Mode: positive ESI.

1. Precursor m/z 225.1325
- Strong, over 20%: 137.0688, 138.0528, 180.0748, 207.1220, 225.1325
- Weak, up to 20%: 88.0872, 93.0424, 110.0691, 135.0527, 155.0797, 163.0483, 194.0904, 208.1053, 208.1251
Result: C8H18N4NaO2+; most likely C8H18N4O2 as [M+Na]+. No structure assigned. Likely class: Carboxylic acids and derivatives. tR 0.3 min.
Structure candidates for C8H18N4O2 [M+Na]+, most likely first: Symmetric dimethylarginine, CN=C(NC)NCCCC(N)C(=O)O 0.22; something else 0.78
Peaks: 88.0872 = C3H10N3+; 93.0424 = C3H6N2Na+; 110.0691 = C3H9N3Na+; 135.0527 = C5H8N2NaO+ (loss of C3H10N2O); 137.0688 = C5H10N2NaO+ (loss of C3H8N2O); 138.0528 = C5H9NNaO2+ (loss of C3H9N3); 155.0797 = C5H12N2NaO2+ (loss of C3H6N2); 180.0748 = C6H11N3NaO2+ (loss of C2H7N); 194.0904 = C7H13N3NaO2+ (loss of CH5N); 207.1220 = C8H16N4NaO+ (loss of H2O); 208.1053 = C8H15N3NaO2+ (loss of NH3); 225.1325 = C8H18N4NaO2+ (precursor)

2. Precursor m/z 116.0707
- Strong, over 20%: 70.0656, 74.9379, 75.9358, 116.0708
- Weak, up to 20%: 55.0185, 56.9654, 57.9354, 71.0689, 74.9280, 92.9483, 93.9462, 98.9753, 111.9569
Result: Composition C5H10NO2+; not identified further. Likely class: Carboxylic acids and derivatives. Possibly formed in the source. tR 0.3 min.
Peaks: 70.0656 = C4H8N+ (loss of CH2O2); 116.0708 = C5H10NO2+ (precursor)

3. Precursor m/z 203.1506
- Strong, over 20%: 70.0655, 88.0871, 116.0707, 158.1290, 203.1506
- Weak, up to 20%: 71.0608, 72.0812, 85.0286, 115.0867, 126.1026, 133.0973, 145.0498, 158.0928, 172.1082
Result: Level 2: Symmetric dimethylarginine | C8H18N4O2 | [M+H]+ | CN=C(NC)NCCCC(N)C(=O)O The spectrum does not separate it from N,N-dimethylarginine (CN(C)C(=N)NCCCC(N)C(=O)O). Class: Organic acids and derivatives / Carboxylic acids and derivatives. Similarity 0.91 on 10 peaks. tR 0.3 min.
Peaks: 70.0655 = C4H8N+; 71.0608 = C3H7N2+; 72.0812 = C4H10N+; 88.0871 = C3H10N3+; 115.0867 = C5H11N2O+ (loss of C3H8N2O); 116.0707 = C5H10NO2+ (loss of C3H9N3); 126.1026 = C6H12N3+ (loss of C2H7NO2); 133.0973 = C5H13N2O2+ (loss of C3H6N2); 158.1290 = C7H16N3O+ (loss of CH3NO); 172.1082 = C7H14N3O2+ (loss of CH5N); 203.1506 = C8H19N4O2+ (precursor)

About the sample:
MS platform: Q Exactive
This injection: method: C18 reversed-phase UHPLC, Q Exactive, LC-MS/MS; material: Sigma chemical standard mixture; run type: standard
Dataset: ONR - Primary - Standards
Keywords: metabolomics, ONR, SEED, Standards
MassIVE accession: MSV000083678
